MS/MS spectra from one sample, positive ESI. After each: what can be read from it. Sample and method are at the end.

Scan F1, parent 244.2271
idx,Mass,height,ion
1,57.0703,11,C4H9+ (C10H21NO2 lost)
2,62.0605,100,C2H8NO+ (C12H22O lost)
3,71.0858,9,C5H11+ (C9H19NO2 lost)
4,95.0855,8,C7H11+ (C7H19NO2 lost)
5,97.1012,8,
6,227.2007,12,C14H27O2+ (NH3 lost)
7,244.2265,15,precursor
ID: Level 2: N-lauroylethanolamine | C14H29NO2 | [M+H]+ | CCCCCCCCCCCC(=O)NCCO Chain, branch and double-bond positions are not determined. (Organonitrogen compounds). It comes off at 4.0 min.

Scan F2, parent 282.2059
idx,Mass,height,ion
1,67.0546,30,C5H7+
2,81.0702,54,C6H9+
3,83.0855,24,C6H11+ (C10H17NO3 lost)
4,89.0597,38,
5,93.0698,30,C7H9+ (C9H19NO3 lost)
6,95.0856,42,C7H11+ (C9H17NO3 lost)
7,109.1012,32,C8H13+ (C8H15NO3 lost)
8,121.1010,38,C9H13+ (C7H15NO3 lost)
9,123.0804,24,C8H11O+ (C8H17NO2 lost)
10,201.1651,17,
11,209.1902,30,C14H25O+ (C2H3NO2 lost)
12,219.1749,100,C15H23O+ (CH5NO2 lost)
13,237.1834,21,
14,247.1689,26,C16H23O2+ (H2O + NH3 lost)
ID: Ion formula C16H28NO3+; adduct and structure open. Estimated probability 0.98. It comes off at 3.5 min.

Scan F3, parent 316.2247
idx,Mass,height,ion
1,57.0704,4,C4H9+
2,80.9482,4,
3,88.0759,8,C4H10NO+
4,102.0912,3,C5H12NO+
5,106.0863,14,C4H12NO2+
6,136.1124,3,C9H14N+ (C9H17NaO2 lost)
7,137.0968,3,C9H13O+ (C9H18NNaO lost)
8,155.1069,4,C9H15O2+ (C9H16NNa lost)
9,182.1175,14,C10H16NO2+ (C8H15Na lost)
10,183.1210,3,
11,200.1282,10,
12,201.1320,3,
13,256.1918,10,
14,316.2246,100,precursor
ID: Ion formula C18H31NNaO2+; adduct and structure open. Another ion of the same compound would help confirm this. Estimated probability 0.98. It comes off at 4.1 min.

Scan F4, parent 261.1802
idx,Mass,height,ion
1,59.0371,36,
2,60.0449,10,C2H6NO+
3,72.0447,100,C3H6NO+ (C9H19NO3 lost)
4,83.0857,8,C6H11+ (C6H14N2O4 lost)
5,86.0602,43,C4H8NO+ (C8H17NO3 lost)
6,98.0727,40,
7,100.0758,21,C5H10NO+ (C7H15NO3 lost)
8,114.0915,28,C6H12NO+ (C6H13NO3 lost)
9,115.0994,9,
10,128.1071,78,C7H14NO+ (C5H11NO3 lost)
11,142.1229,62,C8H16NO+ (C4H9NO3 lost)
12,156.1384,15,C9H18NO+ (C3H7NO3 lost)
13,185.1777,58,
14,261.1811,14,precursor
ID: C12H25N2O4+; most likely C12H24N2O4 as [M+H]+. No structure assigned. Estimated probability 0.90. It comes off at 3.8 min.

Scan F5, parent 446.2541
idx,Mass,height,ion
1,69.0338,12,C4H5O+
2,83.0495,6,C5H7O+
3,85.0287,6,C4H5O2+
4,107.0858,9,C8H11+
5,119.0857,100,C9H11+
6,129.0552,7,C6H9O3+
7,133.0651,8,C9H9O+
8,133.1013,84,C10H13+
9,135.0807,38,C9H11O+
10,149.0965,34,C10H13O+
ID: C25H36NO6+; most likely C25H32O6 as [M+NH4]+. No structure assigned. Estimated probability 0.81. It comes off at 4.1 min.
Chance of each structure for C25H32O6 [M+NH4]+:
  Cc1ccc(C2OC3COC(c4ccc(C(C)C)cc4)OC3C(C(O)CO)O2)cc1C, p=0.12
  Cc1ccc(C2OCC3OC(c4ccc(C(C)C)cc4)OC(C(O)CO)C3O2)cc1C, p=0.04
  other, p=0.84

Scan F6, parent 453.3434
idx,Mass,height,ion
1,83.0859,3,C6H11+
2,100.1121,39,C6H14N+
3,128.0708,4,C6H10NO2+
4,139.0866,4,C7H11N2O+
5,182.1538,9,C11H20NO+
6,209.1649,33,C12H21N2O+
7,210.1491,30,C12H20NO2+
8,226.1917,10,C12H24N3O+
9,228.1593,3,C12H22NO3+
10,326.2790,5,C18H36N3O2+ (C6H9NO2 lost)
11,336.2269,10,C18H30N3O3+ (C6H15NO lost)
12,435.3328,29,C24H43N4O3+ (H2O lost)
13,436.3373,4,
14,453.3437,100,precursor
ID: Ion formula C24H45N4O4+; adduct and structure open. Likely class: Lactams. Estimated probability 1.00. It comes off at 2.2 min.

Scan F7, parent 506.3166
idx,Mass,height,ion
1,59.0497,5,C3H7O+
2,87.0441,100,C4H7O2+
3,89.0598,82,C4H9O2+
4,103.0751,4,C5H11O2+
5,113.0596,11,C6H9O2+
6,121.0858,4,C5H13O3+
7,131.0702,21,C6H11O3+
8,133.0860,38,C6H13O3+
9,175.0969,13,C8H15O4+
10,177.1121,10,C8H17O4+
ID: Best ion formula, uncertain: C21H48NO12+. Likely class: Organooxygen compounds. Estimated probability 0.69. It comes off at 2.0 min.
Chance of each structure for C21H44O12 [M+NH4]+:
  OCCOCCOCC(COCCOCCO)(COCCOCCO)COCCOCCO, p=0.10
  COC(O)COCCOCCOCCOCCOCCOCCOCCOCCOCCO, p=0.05
  other, p=0.85

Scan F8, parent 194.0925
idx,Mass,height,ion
1,58.0658,36,C3H8N+ (C6H4N2O2 lost)
2,89.0596,57,
3,126.0663,33,C5H8N3O+ (C4H4O lost)
4,135.0442,100,C8H7O2+ (CH5N3 lost)
5,135.0545,15,C7H7N2O+ (C2H5NO lost)
6,135.0919,14,C8H11N2+ (CHNO2 lost)
7,136.0776,8,
8,136.0874,38,C7H10N3+ (C2H2O2 lost)
9,149.0595,11,
10,151.0874,21,C8H11N2O+ (HNCO lost)
11,151.0978,12,
12,152.0822,38,C7H10N3O+ (C2H2O lost)
13,177.0656,8,C9H9N2O2+ (NH3 lost)
14,194.0927,30,precursor
ID: Best ion formula, uncertain: C9H12N3O2+. Estimated probability 0.82. It comes off at 6.1 min.

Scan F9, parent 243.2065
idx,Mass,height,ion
1,67.0545,23,C5H7+ (C8H20N2O2 lost)
2,79.0544,28,C6H7+ (C7H20N2O2 lost)
3,81.0701,51,C6H9+ (C7H18N2O2 lost)
4,93.0700,33,C7H9+ (C6H18N2O2 lost)
5,95.0855,38,C7H11+ (C6H16N2O2 lost)
6,96.0808,26,C6H10N+ (C7H17NO2 lost)
7,107.0855,36,C8H11+ (C5H16N2O2 lost)
8,110.0965,27,C7H12N+ (C6H15NO2 lost)
9,121.1012,24,C9H13+ (C4H14N2O2 lost)
10,124.1120,35,C8H14N+ (C5H13NO2 lost)
11,138.1277,27,C9H16N+ (C4H11NO2 lost)
12,163.1481,21,C12H19+ (CH8N2O2 lost)
13,180.1748,100,C12H22N+ (CH5NO2 lost)
14,208.1697,49,C13H22NO+ (H2O + NH3 lost)
ID: C13H27N2O2+; most likely C13H23NO2 as [M+NH4]+. No structure assigned. Estimated probability 0.73. It comes off at 3.2 min.
Chance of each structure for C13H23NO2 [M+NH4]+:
  12-cyanododecanoic acid, N#CCCCCCCCCCCCC(=O)O, p=0.32
  other, p=0.68

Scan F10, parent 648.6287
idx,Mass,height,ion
1,252.2680,11,C17H34N+
2,264.2684,100,C18H34N+
3,265.2723,6,
4,282.2793,10,C18H36NO+
ID: Head-group and chain ions give ceramide: Cer 18:1;O2/24:1, C42H81NO3, [M+H]+. It comes off at 6.5 min.

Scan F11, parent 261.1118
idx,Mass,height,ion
1,131.0492,11,C9H7O+ (C6H10O3 lost)
2,189.0546,100,C11H9O3+ (C4H8O lost)
3,190.0582,5,
4,243.1013,11,C15H15O3+ (H2O lost)
5,261.1083,6,
ID: Ion formula C15H17O4+; adduct and structure open. Estimated probability 1.00. It comes off at 3.3 min.
Chance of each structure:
  Meranzin, COc1ccc2ccc(=O)oc2c1CC(O)C(C)(C)O as [M+H-H2O]+, p=0.30
  Isomeranzin, COc1ccc2ccc(=O)oc2c1CC(=O)C(C)C as [M+H]+, p=0.16
  Meranzin, COc1ccc2ccc(=O)oc2c1CC1OC1(C)C as [M+H]+, p=0.14
  other, p=0.40

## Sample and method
Source given for the study: environmental samples
Mass spectrometer: Q Exactive
Preparation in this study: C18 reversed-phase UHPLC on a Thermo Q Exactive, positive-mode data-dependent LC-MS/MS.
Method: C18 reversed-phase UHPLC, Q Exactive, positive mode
Study: EMP 500 Metabolomics
